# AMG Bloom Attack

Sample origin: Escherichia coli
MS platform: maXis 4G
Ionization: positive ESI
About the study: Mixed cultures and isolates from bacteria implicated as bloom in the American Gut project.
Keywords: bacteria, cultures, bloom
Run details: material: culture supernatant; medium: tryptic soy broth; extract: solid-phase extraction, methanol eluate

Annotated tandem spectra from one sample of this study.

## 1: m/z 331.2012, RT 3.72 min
188.069	100	C11H10NO2+ (C8H17NO lost)
98.982	51
205.096	45	C11H13N2O2+ (C8H14O lost)
159.091	43	C10H11N2+ (C9H16O3 lost)
146.060	37	C9H8NO+ (C10H19NO2 lost)
285.198	14
132.079	13	C9H10N+ (C10H17NO3 lost)
307.089	11
206.098	11
174.989	9
116.995	9
176.988	8
144.080	7	C10H10N+ (C9H17NO3 lost)
143.073	6
289.087	6
331.200	6	precursor
189.068	5
268.930	5
87.103	5
121.075	5	C7H9N2+
280.294	5
303.125	5
189.088	5
204.857	5
254.983	5
229.155	5	C11H21N2O3+ (C8H6 lost)
252.993	5
315.173	5
119.105	4	C6H15O2+
327.076	4
128.115	4
170.002	4
175.991	4
311.168	4
100.996	4	C2HN2O3+
115.049	4	C4H7N2O2+
Annotation: Likely formula C19H26N2O3 ([M+H]+, ion C19H27N2O3+). Likely class: Carboxylic acids and derivatives.
Ranked candidates for C19H26N2O3 [M+H]+: Trp-C8:0, CCCCCCCC(=O)NC(Cc1c[nH]c2ccccc12)C(=O)O 0.30; not listed 0.70

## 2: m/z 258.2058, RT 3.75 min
132.101	100	C6H14NO2+ (C8H14O lost)
86.095	60	C5H12N+ (C9H16O3 lost)
127.111	16	C8H15O+ (C6H13NO2 lost)
133.105	8
212.200	7	C13H26NO+ (CH2O2 lost)
258.206	4	precursor
Annotation: Likely formula C14H27NO3 ([M+H]+, ion C14H28NO3+).
Ranked candidates for C14H27NO3 [M+H]+: Leu-C8:0, CCCCCCCC(=O)NC(CC(C)C)C(=O)O 0.14; 3-methyl-2-(octanoylamino)pentanoic acid, CCCCCCCC(=O)NC(C(=O)O)C(C)CC (in silico) 0.06; not listed 0.80

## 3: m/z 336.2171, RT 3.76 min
182.081	100	C9H12NO3+ (*NC(Cc1ccc(O)cc1)C(=O)O)
136.076	90	C8H10NO+ tyrosine immonium
165.053	35	C9H9O3+ (*C(Cc1ccc(O)cc1)C(=O)O)
119.048	15	C8H7O+
123.043	14	C7H7O2+
183.082	11
155.144	9	C10H19O+ (*C(=O)CCCCCCCCC)
137.079	7
290.210	6	C18H28NO2+ (CH2O2 lost)
147.042	5	C9H7O2+ (C10H23NO2 lost)
85.100	5	C6H13+ (*CCCCCC)
91.052	4
Annotation: Putatively C10:0 N-Acyl Tyrosine (C19H29NO4, [M+H]+): CCCCCCCCCC(=O)NC(Cc1ccc(O)cc1)C(=O)O. Belongs to Organic acids and derivatives > Carboxylic acids and derivatives.

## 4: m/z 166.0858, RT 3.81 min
120.081	100	C8H10N+ (CH2O2 lost)
84.958	28
137.104	14
149.062	13
103.055	12	C8H7+ (CH5NO2 lost)
166.089	11
122.083	10
135.089	9
131.047	8	C9H7O+ (H2O + NH3 lost)
85.029	7	C4H5O2+ (C5H7N lost)
109.099	7
148.073	6
136.089	6
163.064	6
91.050	5
139.128	5
149.109	5
105.031	5
133.069	5
125.984	4
Annotation: Likely formula C9H11NO2 ([M+H]+, ion C9H12NO2+).
Ranked candidates: Phenylalanine, NC(Cc1ccccc1)C(=O)O as [M+H]+ 0.09; Cinnamic acid, O=C(O)C=Cc1ccccc1 as [M+NH4]+ 0.04; not listed 0.87

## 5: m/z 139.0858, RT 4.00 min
139.086	100	precursor
109.074	36	C6H9N2+ (CH2O lost)
121.074	27	C7H9N2+ (H2O lost)
111.053	9	C5H7N2O+ (C2H4 lost)
98.059	6	C5H8NO+ (C2H3N lost)
95.059	6	C5H7N2+ (C2H4O lost)
97.075	6	C5H9N2+ (C2H2O lost)
113.017	5
106.048	4
80.045	2
Annotation: Tentative composition C7H11N2O+.

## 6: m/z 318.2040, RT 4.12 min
120.078	100
166.087	98	C9H12NO2+ (C10H16O lost)
121.084	30
167.089	12
93.070	9	C7H9+
135.116	9	C10H15+ (C9H13NO3 lost)
131.050	8	C9H7O+ (C10H21NO2 lost)
149.054	7
153.123	5
204.077	5
237.887	5
87.079	5	C5H11O+
206.082	5	C11H12NO3+ (C8H16 lost)
304.028	5
272.141	5
287.115	5
109.980	4
253.978	4
301.152	4
103.049	4
105.063	4
Annotation: Composition C19H28NO3+; not identified further. Likely class: Carboxylic acids and derivatives.

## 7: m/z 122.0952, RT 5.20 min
105.069	100	C8H9+ (NH3 lost)
106.071	11
107.071	8
122.098	6
103.054	5
Annotation: Composition C8H12N+; not identified further.

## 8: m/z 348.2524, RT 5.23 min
120.079	100	C8H10N+
166.086	98	C9H12NO2+ (C12H22O lost)
121.086	15	C5H13O3+
222.050	13
163.072	12
159.012	11
149.062	10
152.031	10
103.052	9
166.052	9
331.118	9
84.074	9
154.065	8	C11H8N+ (C10H26O3 lost)
310.129	8
195.121	8
183.170	8
189.009	8
330.130	8
95.078	7
121.968	7
130.085	7	C6H12NO2+
197.128	7
195.059	7
260.132	7
99.123	6
259.126	6
295.106	6
116.068	6	C5H10NO2+
303.121	6
266.093	5
303.053	5
Annotation: Composition C21H34NO3+; not identified further.

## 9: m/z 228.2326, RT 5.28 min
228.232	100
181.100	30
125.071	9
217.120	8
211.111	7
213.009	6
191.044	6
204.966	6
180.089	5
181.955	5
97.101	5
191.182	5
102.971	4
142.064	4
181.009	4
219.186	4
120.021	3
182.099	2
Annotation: Not annotated.

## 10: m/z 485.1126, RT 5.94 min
485.111	100	precursor
301.062	4
210.951	3
380.129	2	C20H21F3NOS+ (C3NNaO2 lost)
285.033	2
226.062	2
245.057	2
82.942	2
169.050	2
459.148	2
206.126	2
299.056	2
300.059	2
169.135	2
254.933	2
217.094	2
388.150	2
138.025	2
154.079	2
167.063	2
176.975	2
224.068	2
228.030	2
230.020	2
304.207	2
311.120	2
225.043	1
273.220	1
403.105	1
415.254	1
419.175	1
462.676	1
192.002	1	C8H2F3NNa+
215.084	1
220.935	1
227.035	1
Annotation: Composition C23H21F3N2NaO3S+; not identified further. Another ion of the same compound would help confirm this.

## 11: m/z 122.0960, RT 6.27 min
105.068	100	C8H9+ (NH3 lost)
122.096	22	precursor
88.020	9
98.004	7
98.936	7
103.053	7
95.049	5
Annotation: Composition C8H12N+; not identified further.

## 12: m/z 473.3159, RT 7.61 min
417.254	100	C25H38O3P+ (C4H8 lost)
249.069	99
473.317	76	precursor
361.193	76	C21H30O3P+ (C8H16 lost)
305.132	62	C17H22O3P+ (C12H24 lost)
418.255	20
362.197	18
250.070	16
173.025	11
306.134	11
363.204	9	C21H32O3P+ (C8H14 lost)
419.259	5
229.155	5
155.072	4
Annotation: Likely formula C29H45O3P ([M+H]+, ion C29H46O3P+).
Ranked candidates for C29H45O3P [M+H]+: CC(C)(C)c1ccc(OP(C)(=O)Oc2ccc(C(C)(C)C)cc2C(C)(C)C)c(C(C)(C)C)c1 0.25; bis(2,4-ditert-butylphenyl) methyl phosphite, COP(Oc1ccc(C(C)(C)C)cc1C(C)(C)C)Oc1ccc(C(C)(C)C)cc1C(C)(C)C 0.14; Cc1cc(C(C)(C)C)c(OP(O)Oc2ccc(C(C)(C)C)cc2C(C)(C)C)c(C(C)(C)C)c1 0.11; not listed 0.50

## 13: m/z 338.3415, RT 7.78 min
338.341	100	precursor
321.314	27	C22H41O+ (NH3 lost)
303.305	20	C22H39+ (H2O + NH3 lost)
97.100	14	C7H13+
111.116	13	C8H15+
83.083	13
121.101	11	C9H13+
114.090	9	C6H12NO+
142.122	7	C8H16NO+ (C14H28 lost)
304.308	6
109.101	6	C8H13+
167.146	5
240.228	5
254.247	5	C16H32NO+ (C6H12 lost)
135.117	5	C10H15+
322.319	4
226.219	4
111.078	4
212.195	4
184.166	3
79.050	3
164.150	3
149.132	3	C11H17+ (C11H27NO lost)
153.165	3
125.091	3
181.162	3
97.065	3	C6H9O+
323.323	3
125.137	3
140.957	3
95.082	2
123.117	2	C9H15+
205.198	2
282.274	2
93.069	2	C7H9+
198.185	2	C12H24NO+ (C10H20 lost)
Annotation: Likely formula C22H43NO ([M+H]+, ion C22H44NO+). Likely class: Fatty Acyls.

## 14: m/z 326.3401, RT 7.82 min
284.294	100	C18H38NO+ (C3H6 lost)
285.300	19
326.342	16	precursor
Annotation: Likely formula C21H43NO ([M+H]+, ion C21H44NO+). Likely class: Fatty Acyls.
Ranked candidates for C21H43NO [M+H]+: N-propan-2-yloctadecanamide, CCCCCCCCCCCCCCCCCC(=O)NC(C)C 0.33; 16-methyl-N-propan-2-ylheptadecanamide, CC(C)CCCCCCCCCCCCCCC(=O)NC(C)C 0.03; not listed 0.64

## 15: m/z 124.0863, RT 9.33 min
124.086	100	precursor
83.058	3	C4H7N2+ (C2H3N lost)
107.060	2	C6H7N2+ (NH3 lost)
106.074	2
Annotation: Composition C6H10N3+; not identified further.

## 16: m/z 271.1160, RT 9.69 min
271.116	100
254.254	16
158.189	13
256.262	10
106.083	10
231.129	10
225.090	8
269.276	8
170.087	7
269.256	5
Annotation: Unassigned.

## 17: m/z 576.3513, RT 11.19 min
576.352	100	precursor
223.157	73
251.151	71
183.150	55	C10H19N2O+
326.208	52
461.288	41
178.136	40
110.071	36	C5H8N3+
211.144	21	C11H19N2O2+
327.214	19
86.096	15	C5H12N+
116.070	11	C5H10NO2+
266.129	9	C16H16N3O+
525.295	9
229.156	8
356.682	8
403.871	8
164.989	7
453.515	7
276.040	7
491.853	7
464.297	6
205.846	6
87.099	6
133.971	6	C2NO6+
166.057	6
206.130	6
325.998	6
201.952	5
314.802	5
330.197	5	C15H28N3O5+
280.071	5	C15H10N3O3+
288.906	5
427.933	5
221.788	5
258.952	5
Annotation: Likely formula C28H45N7O6 ([M+H]+, ion C28H46N7O6+). Likely class: Polypeptides.
Ranked candidates for C28H45N7O6 [M+H]+: CC(C)CC(NC(=O)C1CCCN1C(=O)C(CC(C)C)NC(=O)C(N)Cc1cnc[nH]1)C(=O)N1CCCC1C(=O)O 0.13; CCC(C)C(NC(=O)C1CCCN1C(=O)C(NC(=O)C(N)Cc1cnc[nH]1)C(C)CC)C(=O)N1CCCC1C(=O)O (in silico) 0.04; CCC(C)C(NC(=O)C(N)Cc1cnc[nH]1)C(=O)N1CCCC1C(=O)NC(CC(C)C)C(=O)N1CCCC1C(=O)O (in silico) 0.03; not listed 0.80
